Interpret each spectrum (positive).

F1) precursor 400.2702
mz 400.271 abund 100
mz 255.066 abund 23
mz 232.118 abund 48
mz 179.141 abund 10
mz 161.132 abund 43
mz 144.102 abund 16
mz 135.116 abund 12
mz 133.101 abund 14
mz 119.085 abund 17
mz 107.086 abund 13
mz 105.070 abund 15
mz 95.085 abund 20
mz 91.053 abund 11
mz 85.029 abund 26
[M+H]+ of CAR 14:2;O2, C21H37NO6 (rule-based lipid annotation). Elutes at 4.0 min.
Fragment ions: 400.271 = precursor; 232.118 = C10H18NO5+ loss of C11H20O; 179.141 = C12H19O+; 161.132 = C12H17+; 144.102 = C7H14NO2+; 135.116 = C10H15+; 133.101 = C10H13+; 119.085 = C9H11+; 107.086 = C8H11+; 105.070 = C8H9+; 95.085 = C7H11+; 91.053 = C7H7+; 85.029 = C4H5O2+

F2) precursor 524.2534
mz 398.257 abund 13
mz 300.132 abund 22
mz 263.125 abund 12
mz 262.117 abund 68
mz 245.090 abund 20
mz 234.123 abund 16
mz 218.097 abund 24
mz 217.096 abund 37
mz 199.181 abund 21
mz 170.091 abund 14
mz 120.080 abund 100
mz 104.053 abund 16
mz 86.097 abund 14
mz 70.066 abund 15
C24H38N5O6S+; most likely C24H37N5O6S as [M+H]+. No structure assigned. Likely class: Polypeptides. (p = 0.91). Elutes at 3.6 min.
Fragment ions: 262.117 = C13H16N3O3+; 234.123 = C12H16N3O2+; 217.096 = C12H13N2O2+; 199.181 = C11H23N2O+; 170.091 = C7H12N3O2+; 120.080 = C8H10N+; 104.053 = C4H10NS+; 86.097 = C5H12N+; 70.066 = C4H8N+
Possible structures for C24H37N5O6S [M+H]+ (probability): CCC(C)C(NC(=O)C(CCSC)NC(=O)C(CC(N)=O)NC(=O)C(N)Cc1ccccc1)C(=O)O (in silico) (9%); CSCCC(NC(=O)C(CC(N)=O)NC(=O)C(N)Cc1ccccc1)C(=O)NC(CC(C)C)C(=O)O (in silico) (5%); not listed (86%)

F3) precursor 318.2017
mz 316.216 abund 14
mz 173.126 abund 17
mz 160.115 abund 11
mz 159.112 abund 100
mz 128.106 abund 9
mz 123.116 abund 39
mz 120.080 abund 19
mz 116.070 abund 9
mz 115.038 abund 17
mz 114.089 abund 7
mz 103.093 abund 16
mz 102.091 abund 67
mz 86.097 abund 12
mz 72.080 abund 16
C14H28N3O5+; most likely C14H27N3O5 as [M+H]+. No structure assigned. Likely class: Carboxylic acids and derivatives. (p = 0.92). Elutes at 2.6 min.
Fragment ions: 173.126 = C8H17N2O2+ loss of C6H11NO3; 159.112 = C7H15N2O2+ loss of C7H13NO3; 128.106 = C7H14NO+ loss of C7H14N2O4; 123.116 = C9H15+ loss of C5H13N3O5; 120.080 = C8H10N+ loss of C6H18N2O5; 116.070 = C5H10NO2+; 115.038 = C5H7O3+; 114.089 = C6H12NO+; 102.091 = C5H12NO+; 86.097 = C5H12N+; 72.080 = C4H10N+
Possible structures for C14H27N3O5 [M+H]+ (probability): Ser-Val-Leu, CC(C)CC(NC(=O)C(NC(=O)C(N)CO)C(C)C)C(=O)O (13%); Ser-Val-Ile, CCC(C)C(NC(=O)C(NC(=O)C(N)CO)C(C)C)C(=O)O (7%); not listed (80%)

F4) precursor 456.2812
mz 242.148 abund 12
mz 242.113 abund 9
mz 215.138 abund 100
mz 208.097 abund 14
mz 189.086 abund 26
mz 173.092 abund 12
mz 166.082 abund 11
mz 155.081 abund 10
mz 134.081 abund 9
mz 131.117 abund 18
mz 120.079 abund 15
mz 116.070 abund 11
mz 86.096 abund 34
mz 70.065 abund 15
C21H38N5O6+; most likely C21H37N5O6 as [M+H]+. No structure assigned. Likely class: Polypeptides. (p = 0.90). Elutes at 2.6 min.
Fragment ions: 242.113 = C10H16N3O4+; 215.138 = C10H19N2O3+; 208.097 = C11H14NO3+; 189.086 = C7H13N2O4+; 173.092 = C7H13N2O3+; 166.082 = C4H12N3O4+; 155.081 = C7H11N2O2+; 134.081 = C5H12NO3+; 131.117 = C6H15N2O+; 120.079 = C8H10N+; 116.070 = C5H10NO2+; 86.096 = C5H12N+; 70.065 = C4H8N+
Possible structures for C21H37N5O6 [M+H]+ (probability): CC(C)CC(N)C(=O)NC(CCC(N)=O)C(=O)N1CCCC1C(=O)NC(C(=O)O)C(C)C (in silico) (5%); CCC(C)C(N)C(=O)NC(CCC(N)=O)C(=O)N1CCCC1C(=O)NC(C(=O)O)C(C)C (in silico) (5%); not listed (90%)

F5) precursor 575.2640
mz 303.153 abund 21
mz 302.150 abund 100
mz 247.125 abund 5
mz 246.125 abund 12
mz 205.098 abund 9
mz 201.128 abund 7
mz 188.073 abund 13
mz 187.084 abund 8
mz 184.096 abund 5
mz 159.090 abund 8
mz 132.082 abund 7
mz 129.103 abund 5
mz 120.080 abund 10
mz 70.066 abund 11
C30H35N6O6+; most likely C30H34N6O6 as [M+H]+. No structure assigned. Likely class: Polypeptides. (p = 0.94). Elutes at 3.9 min.
Fragment ions: 247.125 = C17H15N2+; 205.098 = C11H13N2O2+; 201.128 = C14H17O+; 184.096 = C9H14NO3+; 159.090 = C10H11N2+; 132.082 = C9H10N+; 129.103 = C6H13N2O+; 120.080 = C8H10N+; 70.066 = C4H8N+
Possible structures for C30H34N6O6 [M+H]+ (probability): NC(CO)C(=O)NC(Cc1c[nH]c2ccccc12)C(=O)N1CCCC1C(=O)NC(Cc1c[nH]c2ccccc12)C(=O)O (in silico) (18%); NC(Cc1c[nH]c2ccccc12)C(=O)NC(CO)C(=O)N1CCCC1C(=O)NC(Cc1c[nH]c2ccccc12)C(=O)O (in silico) (5%); not listed (77%)

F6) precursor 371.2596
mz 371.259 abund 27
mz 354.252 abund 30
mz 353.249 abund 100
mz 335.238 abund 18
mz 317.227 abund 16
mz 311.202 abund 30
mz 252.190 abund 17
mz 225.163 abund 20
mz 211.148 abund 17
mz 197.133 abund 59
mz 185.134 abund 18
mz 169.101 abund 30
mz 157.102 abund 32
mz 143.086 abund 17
Best ion formula, uncertain: C24H35O3+. Possibly formed in the source. (p = 0.71). Elutes at 4.5 min.
Fragment ions: 371.259 = precursor; 353.249 = C24H33O2+ loss of H2O; 335.238 = C24H31O+ loss of 2 H2O; 317.227 = C24H29+ loss of 3 H2O; 311.202 = C21H27O2+ loss of C3H8O; 225.163 = C17H21+ loss of C7H14O3; 211.148 = C16H19+ loss of C8H16O3; 197.133 = C15H17+ loss of C9H18O3; 185.134 = C14H17+ loss of C10H18O3; 169.101 = C13H13+; 157.102 = C12H13+; 143.086 = C11H11+

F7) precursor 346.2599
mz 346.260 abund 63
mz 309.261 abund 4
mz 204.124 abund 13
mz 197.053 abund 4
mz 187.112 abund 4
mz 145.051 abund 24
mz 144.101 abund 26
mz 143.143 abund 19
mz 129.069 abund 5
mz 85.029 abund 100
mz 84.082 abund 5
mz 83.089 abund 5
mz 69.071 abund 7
Fragments are those of a acylcarnitine. Mass fits CAR 11:0;O, C18H35NO5, as [M+H]+. Only the carbons, unsaturation and extra oxygens of the chain are known. Elutes at 4.4 min.
Fragment ions: 346.260 = precursor; 204.124 = C9H18NO4+ loss of C9H18O; 187.112 = C13H15O+ loss of C5H21NO4; 145.051 = C6H9O4+; 144.101 = C7H14NO2+; 143.143 = C9H19O+; 129.069 = C10H9+; 85.029 = C4H5O2+; 84.082 = C5H10N+; 69.071 = C5H9+

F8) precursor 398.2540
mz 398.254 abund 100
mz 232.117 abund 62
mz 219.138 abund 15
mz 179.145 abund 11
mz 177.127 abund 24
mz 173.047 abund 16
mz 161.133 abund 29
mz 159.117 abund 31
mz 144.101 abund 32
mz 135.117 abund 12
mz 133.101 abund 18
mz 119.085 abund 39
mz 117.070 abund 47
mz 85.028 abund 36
Level 3: CAR 14:3;O2 | C21H35NO6 | [M+H]+. The places of the oxygens and of any double bond are not determined. Elutes at 3.9 min.
Fragment ions: 398.254 = precursor; 232.117 = C10H18NO5+ loss of C11H18O; 219.138 = C14H19O2+ loss of C7H17NO4; 177.127 = C12H17O+; 161.133 = C12H17+; 159.117 = C12H15+; 144.101 = C7H14NO2+; 135.117 = C10H15+; 133.101 = C10H13+; 119.085 = C9H11+; 117.070 = C9H9+; 85.028 = C4H5O2+

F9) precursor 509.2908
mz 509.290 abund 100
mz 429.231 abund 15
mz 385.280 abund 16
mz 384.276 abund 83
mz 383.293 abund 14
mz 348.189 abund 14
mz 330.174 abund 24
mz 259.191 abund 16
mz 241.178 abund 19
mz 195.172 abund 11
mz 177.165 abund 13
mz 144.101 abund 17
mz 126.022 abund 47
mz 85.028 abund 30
C23H45N2O8S+; most likely C23H44N2O8S as [M+H]+. No structure assigned. Likely class: Fatty Acyls. (p = 0.92). Elutes at 4.2 min.
Fragment ions: 509.290 = precursor; 429.231 = C22H37O6S+ loss of CH8N2O2; 384.276 = C21H38NO5+ loss of C2H7NO3S; 383.293 = C21H39N2O4+ loss of C2H6O4S; 330.174 = C16H28NO4S+ loss of C7H17NO4; 259.191 = C14H27O4+; 241.178 = C14H25O3+; 195.172 = C13H23O+; 144.101 = C7H14NO2+; 126.022 = C2H8NO3S+; 85.028 = C4H5O2+
Possible structures for C23H44N2O8S [M+H]+ (probability): C[N+](C)(C)CC(CC(=O)[O-])OC(=O)CCCCCCCCCCCCC(=O)NCCS(=O)(=O)O (in silico) (22%); not listed (78%)

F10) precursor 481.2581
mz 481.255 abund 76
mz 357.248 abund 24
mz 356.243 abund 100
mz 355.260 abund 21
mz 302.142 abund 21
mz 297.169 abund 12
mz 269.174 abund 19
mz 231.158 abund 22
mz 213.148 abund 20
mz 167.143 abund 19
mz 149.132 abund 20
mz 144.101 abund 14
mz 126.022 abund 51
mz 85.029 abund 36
C21H41N2O8S+; most likely C21H40N2O8S as [M+H]+. No structure assigned. Likely class: Fatty Acyls. (p = 0.95). Elutes at 3.7 min.
Fragment ions: 481.255 = precursor; 356.243 = C19H34NO5+ loss of C2H7NO3S; 355.260 = C19H35N2O4+ loss of C2H6O4S; 302.142 = C14H24NO4S+ loss of C7H17NO4; 269.174 = C15H25O4+; 231.158 = C12H23O4+; 213.148 = C12H21O3+; 167.143 = C11H19O+; 149.132 = C11H17+; 144.101 = C7H14NO2+; 126.022 = C2H8NO3S+; 85.029 = C4H5O2+
Possible structures for C21H40N2O8S [M+H]+ (probability): C[N+](C)(C)CC(CC(=O)[O-])OC(=O)CCCCCCCCCCC(=O)NCCS(=O)(=O)O (in silico) (22%); not listed (78%)

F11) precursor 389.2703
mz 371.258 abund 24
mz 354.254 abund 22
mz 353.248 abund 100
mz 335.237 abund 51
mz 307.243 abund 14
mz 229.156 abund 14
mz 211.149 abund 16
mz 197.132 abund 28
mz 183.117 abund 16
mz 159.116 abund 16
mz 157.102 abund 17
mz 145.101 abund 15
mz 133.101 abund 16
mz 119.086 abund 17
Composition C24H37O4+; not identified further. Likely class: Steroids and steroid derivatives. (p = 1.00). Elutes at 4.5 min.
Fragment ions: 371.258 = C24H35O3+ loss of H2O; 353.248 = C24H33O2+ loss of 2 H2O; 335.237 = C24H31O+ loss of 3 H2O; 307.243 = C23H31+ loss of CH6O4; 229.156 = C16H21O+ loss of C8H16O3; 211.149 = C16H19+ loss of C8H18O4; 197.132 = C15H17+ loss of C9H20O4; 183.117 = C14H15+; 159.116 = C12H15+; 157.102 = C12H13+; 145.101 = C11H13+; 133.101 = C10H13+; 119.086 = C9H11+
Possible structures (probability): 3-Dehydrocholic acid, CC(CCC(=O)O)C1CCC2C3C(O)CC4CC(=O)CCC4(C)C3CC(O)C12C as [M+H-H2O]+ (17%); CC(CCC(=O)O)C1CCC2C3C(O)C(O)C4CC(O)CCC4(C)C3CC(O)C12C as [M+H-2H2O]+ (4%); not listed (79%)

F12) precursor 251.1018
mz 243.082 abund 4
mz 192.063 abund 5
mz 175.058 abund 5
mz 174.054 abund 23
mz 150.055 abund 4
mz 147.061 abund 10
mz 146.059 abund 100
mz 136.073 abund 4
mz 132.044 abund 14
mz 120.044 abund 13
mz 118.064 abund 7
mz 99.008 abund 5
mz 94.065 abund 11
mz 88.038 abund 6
[M+H]+ of C12H14N2O4; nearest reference CC(=O)NC(CC(=O)c1ccccc1N)C(=O)O, or a close isomer. Elutes at 2.9 min.
Fragment ions: 192.063 = C10H10NO3+ loss of C2H5NO; 174.054 = C10H8NO2+ loss of C2H7NO2; 150.055 = C8H8NO2+ loss of C4H7NO2; 146.059 = C9H8NO+ loss of C3H7NO3; 132.044 = C8H6NO+ loss of C4H9NO3; 120.044 = C7H6NO+ loss of C5H9NO3; 99.008 = C4H3O3+ loss of C8H12N2O; 94.065 = C6H8N+ loss of C6H7NO4; 88.038 = C3H6NO2+ loss of C9H9NO2

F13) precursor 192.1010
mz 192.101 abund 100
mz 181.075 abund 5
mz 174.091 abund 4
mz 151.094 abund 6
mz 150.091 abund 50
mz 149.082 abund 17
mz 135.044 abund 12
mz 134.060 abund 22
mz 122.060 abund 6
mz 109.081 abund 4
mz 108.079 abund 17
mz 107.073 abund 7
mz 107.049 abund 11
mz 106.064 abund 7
Composition C11H14NO2+; not identified further. Likely class: Pyridines and derivatives. (p = 1.00). Elutes at 2.7 min.
Fragment ions: 192.101 = precursor; 174.091 = C11H12NO+ loss of H2O; 150.091 = C9H12NO+ loss of C2H2O; 135.044 = C8H7O2+ loss of C3H7N; 134.060 = C8H8NO+ loss of C3H6O; 122.060 = C7H8NO+ loss of C4H6O; 108.079 = C7H10N+ loss of C4H4O2; 107.049 = C7H7O+ loss of C4H7NO; 106.064 = C7H8N+ loss of C4H6O2

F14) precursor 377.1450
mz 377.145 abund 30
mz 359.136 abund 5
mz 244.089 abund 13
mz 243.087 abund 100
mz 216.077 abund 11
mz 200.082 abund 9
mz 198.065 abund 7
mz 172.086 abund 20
[M+H]+, C17H20N4O6, Cc1cc2nc3c(=O)[nH]c(=O)nc-3n(CC(O)C(O)C(O)CO)c2cc1C, Riboflavin [level 2]. (Pteridines and derivatives). Elutes at 2.9 min.
Fragment ions: 377.145 = precursor; 359.136 = C17H19N4O5+ loss of H2O; 200.082 = C11H10N3O+ loss of C6H11NO5; 198.065 = C11H8N3O+ loss of C6H13NO5; 172.086 = C10H10N3+

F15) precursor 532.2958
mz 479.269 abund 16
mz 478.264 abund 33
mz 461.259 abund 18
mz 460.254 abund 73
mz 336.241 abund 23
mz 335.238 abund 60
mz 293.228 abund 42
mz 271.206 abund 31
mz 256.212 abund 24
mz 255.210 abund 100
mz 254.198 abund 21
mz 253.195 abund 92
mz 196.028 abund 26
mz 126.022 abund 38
C26H46NO8S+; most likely C26H45NO8S as [M+H]+. No structure assigned. Likely class: Steroids and steroid derivatives. (p = 0.97). Elutes at 4.3 min.
Fragment ions: 478.264 = C26H40NO5S+ loss of 3 H2O; 460.254 = C26H38NO4S+ loss of H8O4; 196.028 = C5H10NO5S+; 126.022 = C2H8NO3S+

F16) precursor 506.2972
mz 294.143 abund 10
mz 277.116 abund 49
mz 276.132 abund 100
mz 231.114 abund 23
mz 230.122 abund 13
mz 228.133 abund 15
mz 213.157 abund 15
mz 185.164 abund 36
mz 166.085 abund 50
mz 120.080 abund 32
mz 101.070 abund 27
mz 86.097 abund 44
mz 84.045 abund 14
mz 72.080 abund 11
C25H40N5O6+; most likely C25H39N5O6 as [M+H]+. No structure assigned. Likely class: Polypeptides. (p = 0.95). Elutes at 3.3 min.
Fragment ions: 230.122 = C8H16N5O3+; 228.133 = C10H18N3O3+; 185.164 = C10H21N2O+; 166.085 = C9H12NO2+; 120.080 = C8H10N+; 101.070 = C4H9N2O+; 86.097 = C5H12N+; 84.045 = C4H6NO+; 72.080 = C4H10N+
Possible structures for C25H39N5O6 [M+H]+ (probability): CCC(C)C(N)C(=O)NC(C(=O)NC(CCC(N)=O)C(=O)NC(Cc1ccccc1)C(=O)O)C(C)C (in silico) (20%); not listed (80%)

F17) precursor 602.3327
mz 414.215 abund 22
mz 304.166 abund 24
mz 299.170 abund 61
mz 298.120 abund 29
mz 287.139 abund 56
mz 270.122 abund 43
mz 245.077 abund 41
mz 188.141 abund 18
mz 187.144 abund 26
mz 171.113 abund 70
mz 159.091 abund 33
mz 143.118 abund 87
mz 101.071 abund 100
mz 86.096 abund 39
C29H44N7O7+; most likely C29H43N7O7 as [M+H]+. No structure assigned. (p = 0.98). Elutes at 3.7 min.
Fragment ions: 299.170 = C13H23N4O4+; 287.139 = C16H19N2O3+; 270.122 = C15H16N3O2+; 188.141 = C13H18N+; 187.144 = C9H19N2O2+; 171.113 = C8H15N2O2+; 159.091 = C10H11N2+; 143.118 = C7H15N2O+; 101.071 = C4H9N2O+; 86.096 = C5H12N+
Possible structures for C29H43N7O7 [M+H]+ (probability): CC(C)CC(NC(=O)CN)C(=O)NC(CCC(N)=O)C(=O)NC(Cc1c[nH]c2ccccc12)C(=O)NC(C(=O)O)C(C)C (in silico) (7%); CCC(C)C(NC(=O)CN)C(=O)NC(CCC(N)=O)C(=O)NC(Cc1c[nH]c2ccccc12)C(=O)NC(C(=O)O)C(C)C (in silico) (5%); not listed (88%)

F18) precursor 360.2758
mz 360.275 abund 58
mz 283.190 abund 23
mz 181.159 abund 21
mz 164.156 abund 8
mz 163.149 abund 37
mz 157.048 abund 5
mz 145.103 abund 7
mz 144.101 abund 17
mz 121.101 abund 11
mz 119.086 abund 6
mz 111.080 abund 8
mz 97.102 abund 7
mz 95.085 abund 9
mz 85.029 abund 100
Fragments are those of a acylcarnitine. Mass fits CAR 12:0;O, C19H37NO5, as [M+H]+. Elutes at 4.5 min.
Fragment ions: 360.275 = precursor; 283.190 = C16H27O4+ loss of C3H11NO; 181.159 = C12H21O+ loss of C7H17NO4; 163.149 = C12H19+ loss of C7H19NO5; 157.048 = C7H9O4+; 144.101 = C7H14NO2+; 121.101 = C9H13+; 119.086 = C9H11+; 111.080 = C7H11O+; 97.102 = C7H13+; 95.085 = C7H11+; 85.029 = C4H5O2+

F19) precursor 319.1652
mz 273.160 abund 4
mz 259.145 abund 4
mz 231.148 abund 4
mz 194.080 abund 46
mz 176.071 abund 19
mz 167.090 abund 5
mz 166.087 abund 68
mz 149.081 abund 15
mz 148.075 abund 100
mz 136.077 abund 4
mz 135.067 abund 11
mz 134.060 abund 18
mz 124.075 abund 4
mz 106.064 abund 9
C17H23N2O4+; most likely C17H22N2O4 as [M+H]+. No structure assigned. (p = 0.88). Elutes at 3.9 min.
Fragment ions: 259.145 = C15H19N2O2+ loss of C2H4O2; 194.080 = C10H12NO3+ loss of C7H11NO; 176.071 = C10H10NO2+ loss of C7H13NO2; 166.087 = C9H12NO2+ loss of C8H11NO2; 148.075 = C9H10NO+ loss of C8H13NO3; 134.060 = C8H8NO+ loss of C9H15NO3; 106.064 = C7H8N+

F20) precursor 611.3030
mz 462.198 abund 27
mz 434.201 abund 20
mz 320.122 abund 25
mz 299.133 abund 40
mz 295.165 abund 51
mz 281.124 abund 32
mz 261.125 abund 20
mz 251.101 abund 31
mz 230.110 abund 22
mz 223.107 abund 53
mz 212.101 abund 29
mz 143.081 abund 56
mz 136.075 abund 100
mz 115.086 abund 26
Composition C27H43N6O10+; not identified further. Likely class: Polypeptides. (p = 0.95). Elutes at 3.0 min.
Fragment ions: 223.107 = C11H15N2O3+; 212.101 = C9H14N3O3+; 143.081 = C6H11N2O2+; 136.075 = C8H10NO+; 115.086 = C5H11N2O+

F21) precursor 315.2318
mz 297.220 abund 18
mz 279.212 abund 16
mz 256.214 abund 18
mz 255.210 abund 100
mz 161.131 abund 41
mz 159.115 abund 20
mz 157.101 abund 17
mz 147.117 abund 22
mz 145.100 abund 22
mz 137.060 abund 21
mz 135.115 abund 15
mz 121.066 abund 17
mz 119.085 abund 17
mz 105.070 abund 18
Composition C21H31O2+; not identified further. Likely class: Steroids and steroid derivatives. (p = 1.00). Elutes at 3.7 min.
Fragment ions: 297.220 = C21H29O+ loss of H2O; 279.212 = C21H27+ loss of 2 H2O; 255.210 = C19H27+ loss of C2H4O2; 161.131 = C12H17+ loss of C9H14O2; 159.115 = C12H15+ loss of C9H16O2; 157.101 = C12H13+ loss of C9H18O2; 147.117 = C11H15+ loss of C10H16O2; 145.100 = C11H13+ loss of C10H18O2; 137.060 = C8H9O2+ loss of C13H22; 135.115 = C10H15+ loss of C11H16O2; 121.066 = C8H9O+ loss of C13H22O; 119.085 = C9H11+ loss of C12H20O2; 105.070 = C8H9+
Possible structures (probability): 17alpha-hydroxypregnenolone, CC(=O)C1(O)CCC2C3CC=C4CC(O)CCC4(C)C3CCC21C as [M+H-H2O]+ (30%); 5beta-pregn-11-ene-3,20-dione, CC(=O)C1CCC2C3CCC4CC(=O)CCC4(C)C3C=CC12C as [M+H]+ (10%); not listed (60%)

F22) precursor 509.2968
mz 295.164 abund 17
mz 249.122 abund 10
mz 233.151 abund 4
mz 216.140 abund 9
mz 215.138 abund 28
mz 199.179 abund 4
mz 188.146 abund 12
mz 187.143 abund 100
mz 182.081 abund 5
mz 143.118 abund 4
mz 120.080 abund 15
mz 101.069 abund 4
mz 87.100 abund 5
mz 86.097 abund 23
C25H41N4O7+; most likely C25H40N4O7 as [M+H]+. No structure assigned. Likely class: Polypeptides. (p = 0.96). Elutes at 3.2 min.
Fragment ions: 295.164 = C15H23N2O4+; 249.122 = C13H17N2O3+; 215.138 = C10H19N2O3+; 199.179 = C11H23N2O+; 187.143 = C9H19N2O2+; 182.081 = C9H12NO3+; 143.118 = C7H15N2O+; 120.080 = C8H10N+; 101.069 = C4H9N2O+; 86.097 = C5H12N+
Possible structures for C25H40N4O7 [M+H]+ (probability): CCC(C)C(NC(=O)C(N)C(C)O)C(=O)NC(CC(C)C)C(=O)NC(Cc1ccc(O)cc1)C(=O)O (in silico) (7%); CC(C)CC(NC(=O)C(CC(C)C)NC(=O)C(N)C(C)O)C(=O)NC(Cc1ccc(O)cc1)C(=O)O (in silico) (4%); not listed (89%)

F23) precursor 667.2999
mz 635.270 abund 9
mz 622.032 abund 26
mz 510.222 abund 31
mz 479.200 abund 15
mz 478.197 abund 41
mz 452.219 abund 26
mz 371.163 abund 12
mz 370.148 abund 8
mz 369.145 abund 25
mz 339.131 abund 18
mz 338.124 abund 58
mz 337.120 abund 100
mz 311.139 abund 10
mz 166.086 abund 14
C34H43N4O10+; most likely C34H42N4O10 as [M+H]+. No structure assigned. Likely class: Tetrapyrroles and derivatives. (p = 0.92). Elutes at 3.7 min.
Fragment ions: 635.270 = C33H39N4O9+ loss of CH4O; 166.086 = C9H12NO2+
Possible structures for C34H42N4O10 [M+H]+ (probability): COC(=O)C1C(=O)c2c([nH]c(CC3NC(=O)C(C)=C3CCO)c2C)C1c1[nH]c(CC2NC(=O)C(C(O)CO)=C2C)c(C)c1CCC(=O)O (in silico) (16%); not listed (84%)

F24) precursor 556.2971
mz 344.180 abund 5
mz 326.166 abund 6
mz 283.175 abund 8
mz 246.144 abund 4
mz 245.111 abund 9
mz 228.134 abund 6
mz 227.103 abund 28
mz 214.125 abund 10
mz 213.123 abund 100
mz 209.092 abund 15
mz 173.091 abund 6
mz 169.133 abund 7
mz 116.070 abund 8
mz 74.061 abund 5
C25H42N5O9+; most likely C25H41N5O9 as [M+H]+. No structure assigned. (p = 0.95). Elutes at 2.8 min.
Fragment ions: 246.144 = C10H20N3O4+; 228.134 = C10H18N3O3+; 227.103 = C10H15N2O4+; 213.123 = C10H17N2O3+; 209.092 = C10H13N2O3+; 173.091 = C7H13N2O3+; 169.133 = C9H17N2O+; 116.070 = C5H10NO2+; 74.061 = C3H8NO+
Possible structures for C25H41N5O9 [M+H]+ (probability): CC(=O)NC(C(=O)NC(C(=O)NC(C(=O)N1CCCC1C(=O)N1CCCC1C(=O)O)C(C)C)C(C)O)C(C)O (in silico) (21%); not listed (79%)

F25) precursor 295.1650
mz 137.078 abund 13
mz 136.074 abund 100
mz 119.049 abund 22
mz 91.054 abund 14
Level 2: H-Tyr-Leu-OH | C15H22N2O4 | [M+H]+ | CC(C)CC(NC(=O)C(N)Cc1ccc(O)cc1)C(=O)O Ambiguous: H-Tyr-Ile-OH (CCC(C)C(NC(=O)C(N)Cc1ccc(O)cc1)C(=O)O) fits too. (Organic acids and derivatives > Carboxylic acids and derivatives). Elutes at 2.4 min.
Fragment ions: 136.074 = C8H10NO+ loss of C7H13NO3; 119.049 = C8H7O+ loss of C7H16N2O3; 91.054 = C7H7+

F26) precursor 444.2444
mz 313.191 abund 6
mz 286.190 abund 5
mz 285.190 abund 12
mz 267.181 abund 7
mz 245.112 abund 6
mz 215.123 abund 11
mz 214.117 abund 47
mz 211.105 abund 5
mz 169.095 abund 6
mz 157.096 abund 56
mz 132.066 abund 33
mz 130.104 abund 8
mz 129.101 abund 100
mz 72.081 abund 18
C19H34N5O7+; most likely C19H33N5O7 as [M+H]+. No structure assigned. Likely class: Carboxylic acids and derivatives. (p = 0.98). Elutes at 2.2 min.
Fragment ions: 285.190 = C13H25N4O3+ loss of C6H9NO4; 245.112 = C10H17N2O5+ loss of C9H17N3O2; 214.117 = C9H16N3O3+; 157.096 = C7H13N2O2+; 132.066 = C5H10NO3+; 129.101 = C6H13N2O+; 72.081 = C4H10N+
Possible structures for C19H33N5O7 [M+H]+ (probability): CC(C)C(NC(=O)CN)C(=O)NCC(=O)NC(C(=O)N1CC(O)CC1C(=O)O)C(C)C (in silico) (18%); not listed (82%)

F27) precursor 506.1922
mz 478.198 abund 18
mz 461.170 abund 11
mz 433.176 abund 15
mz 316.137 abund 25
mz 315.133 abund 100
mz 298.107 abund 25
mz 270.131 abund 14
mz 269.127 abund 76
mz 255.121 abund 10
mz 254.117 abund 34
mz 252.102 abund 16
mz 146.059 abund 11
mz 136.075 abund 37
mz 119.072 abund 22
C27H28N3O7+; most likely C27H27N3O7 as [M+H]+. No structure assigned. Likely class: Carboxylic acids and derivatives. (p = 0.99). Elutes at 2.9 min.
Fragment ions: 478.198 = C26H28N3O6+ loss of CO; 461.170 = C26H25N2O6+ loss of CH3NO; 433.176 = C25H25N2O5+ loss of C2H3NO2; 315.133 = C17H19N2O4+ loss of C10H9NO3; 298.107 = C17H16NO4+; 269.127 = C16H17N2O2+; 254.117 = C16H16NO2+; 252.102 = C16H14NO2+; 146.059 = C9H8NO+; 136.075 = C8H10NO+
Possible structures for C27H27N3O7 [M+H]+ (probability): NC1Cc2ccc(O)c(c2)Oc2ccc(cc2)CC(C(=O)O)NC(=O)C(Cc2ccc(O)cc2)NC1=O (in silico) (14%); NC1Cc2ccc(cc2)Oc2cc(ccc2O)CC(C(=O)O)N=C(O)C(Cc2ccc(O)cc2)N=C1O (in silico) (3%); not listed (83%)

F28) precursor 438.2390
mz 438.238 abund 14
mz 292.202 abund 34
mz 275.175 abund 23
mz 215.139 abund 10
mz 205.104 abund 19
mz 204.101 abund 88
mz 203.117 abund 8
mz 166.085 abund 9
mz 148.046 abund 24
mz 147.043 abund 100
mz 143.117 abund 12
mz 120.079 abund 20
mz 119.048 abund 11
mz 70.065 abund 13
Tentative: Dicoumaroyl Spermidine (C25H31N3O4, [M+H]+), N(CCCCNC(=O)C=Cc1ccc(O)cc1)CCCNC(=O)C=Cc1ccc(O)cc1, or a close isomer. Compound class: Benzenoids > Benzene and substituted derivatives. Elutes at 3.4 min.
Fragment ions: 438.238 = precursor; 204.101 = C12H14NO2+; 203.117 = C12H15N2O+; 147.043 = C9H7O2+; 119.048 = C8H7O+

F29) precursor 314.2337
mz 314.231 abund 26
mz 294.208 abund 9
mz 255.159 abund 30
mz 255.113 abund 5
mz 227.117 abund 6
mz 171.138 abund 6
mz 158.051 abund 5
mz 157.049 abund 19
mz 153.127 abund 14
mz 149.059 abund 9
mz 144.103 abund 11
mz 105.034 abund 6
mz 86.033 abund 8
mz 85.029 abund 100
Lipid: CAR 10:1 (C17H31NO4, [M+H]+). The chain is known only by its carbons and double bonds. Elutes at 4.5 min.
Fragment ions: 314.231 = precursor; 255.159 = C14H23O4+ loss of C3H9N; 171.138 = C10H19O2+ loss of C7H13NO2; 157.049 = C7H9O4+ loss of C10H23N; 153.127 = C10H17O+ loss of C7H15NO3; 149.059 = C9H9O2+ loss of C8H23NO2; 144.103 = C7H14NO2+ loss of C10H18O2; 105.034 = C7H5O+; 85.029 = C4H5O2+

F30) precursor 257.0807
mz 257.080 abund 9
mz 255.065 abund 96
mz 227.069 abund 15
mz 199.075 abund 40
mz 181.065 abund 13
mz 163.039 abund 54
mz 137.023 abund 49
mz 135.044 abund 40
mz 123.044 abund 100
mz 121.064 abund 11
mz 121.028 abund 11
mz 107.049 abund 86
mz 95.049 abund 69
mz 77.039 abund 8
[M+H]+, C15H12O4, O=C1c2ccc(O)cc2OCC1c1ccc(O)cc1, Dihydrodaidzein [level 2] Isomers are not excluded. Compound class: Phenylpropanoids and polyketides / Isoflavonoids. Elutes at 3.9 min.
Fragment ions: 257.080 = precursor; 227.069 = C14H11O3+ loss of CH2O; 199.075 = C13H11O2+ loss of C2H2O2; 181.065 = C13H9O+ loss of C2H4O3; 163.039 = C9H7O3+ loss of C6H6O; 137.023 = C7H5O3+ loss of C8H8O; 135.044 = C8H7O2+ loss of C7H6O2; 123.044 = C7H7O2+ loss of C8H6O2; 121.064 = C8H9O+ loss of C7H4O3; 121.028 = C7H5O2+ loss of C8H8O2; 107.049 = C7H7O+ loss of C8H6O3; 95.049 = C6H7O+ loss of C9H6O3; 77.039 = C6H5+ phenyl

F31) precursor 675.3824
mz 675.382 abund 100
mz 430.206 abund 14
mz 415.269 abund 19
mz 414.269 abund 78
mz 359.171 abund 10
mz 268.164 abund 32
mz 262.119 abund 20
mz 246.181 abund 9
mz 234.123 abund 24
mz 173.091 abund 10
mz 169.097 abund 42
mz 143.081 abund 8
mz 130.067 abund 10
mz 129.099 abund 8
C32H51N8O8+; most likely C32H50N8O8 as [M+H]+. No structure assigned. Likely class: Carboxylic acids and derivatives. (p = 0.93). Elutes at 2.8 min.
Fragment ions: 675.382 = precursor; 268.164 = C13H22N3O3+; 246.181 = C11H24N3O3+; 234.123 = C12H16N3O2+; 173.091 = C7H13N2O3+; 169.097 = C8H13N2O2+; 143.081 = C6H11N2O2+
Possible structures for C32H50N8O8 [M+H]+ (probability): CC(NC(=O)C1CCCN1C(=O)C(Cc1ccccc1)NC(=O)C(N)CC(N)=O)C(=O)NC(C(=O)NC(CCCCN)C(=O)O)C(C)C (in silico) (22%); not listed (78%)

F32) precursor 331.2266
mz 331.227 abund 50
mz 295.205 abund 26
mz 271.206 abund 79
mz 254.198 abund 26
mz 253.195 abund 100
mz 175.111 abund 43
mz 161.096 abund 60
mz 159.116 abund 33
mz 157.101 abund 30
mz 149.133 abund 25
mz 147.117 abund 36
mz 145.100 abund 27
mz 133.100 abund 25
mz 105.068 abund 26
Level 3: related to the [M+H-H2O]+ ion of 7-hydroxy-1,4a-dimethyl-9-oxo-7-propan-2-yl-2,3,4,4b,5,6,10,10a-octahydrophenanthrene-1-carboxylic acid, CC(C)C1(O)C=C2C(=O)CC3C(C)(C(=O)O)CCCC3(C)C2CC1, with +CH2 (+14.0157 Da). That gives C21H31O3+. Treat the relationship as a lead only. Elutes at 3.8 min.
Fragment ions: 331.227 = precursor; 271.206 = C19H27O+ loss of C2H4O2; 253.195 = C19H25+ loss of C2H6O3; 175.111 = C12H15O+ loss of C9H16O2; 161.096 = C11H13O+ loss of C10H18O2; 159.116 = C12H15+ loss of C9H16O3; 157.101 = C12H13+ loss of C9H18O3; 147.117 = C11H15+ loss of C10H16O3; 145.100 = C11H13+ loss of C10H18O3; 133.100 = C10H13+ loss of C11H18O3; 105.068 = C8H9+

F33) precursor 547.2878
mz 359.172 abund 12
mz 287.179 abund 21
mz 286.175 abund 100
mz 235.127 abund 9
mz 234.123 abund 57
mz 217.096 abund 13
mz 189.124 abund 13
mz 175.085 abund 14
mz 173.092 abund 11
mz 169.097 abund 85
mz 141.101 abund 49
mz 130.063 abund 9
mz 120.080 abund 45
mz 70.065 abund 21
C26H39N6O7+; most likely C26H38N6O7 as [M+H]+. No structure assigned. Likely class: Polypeptides. (p = 0.97). Elutes at 3.3 min.
Fragment ions: 286.175 = C13H24N3O4+; 234.123 = C12H16N3O2+; 217.096 = C12H13N2O2+; 189.124 = C8H17N2O3+; 175.085 = C10H11N2O+; 173.092 = C7H13N2O3+; 169.097 = C8H13N2O2+; 141.101 = C7H13N2O+; 130.063 = C9H8N+; 120.080 = C8H10N+; 70.065 = C4H8N+
Possible structures for C26H38N6O7 [M+H]+ (probability): CC(NC(=O)C1CCCN1C(=O)C(Cc1ccccc1)NC(=O)C(N)CC(N)=O)C(=O)NC(C(=O)O)C(C)C (in silico) (23%); not listed (77%)

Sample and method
Sample origin: Acinonyx jubatus
Instrument: maXis
Health: unhealthy (liver necrosis syndrome or other condition)
Treatment: Special Beef diet
Material: feces
Data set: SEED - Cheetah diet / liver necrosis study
Keywords: cheetah, liver, diet, food, fecal
MassIVE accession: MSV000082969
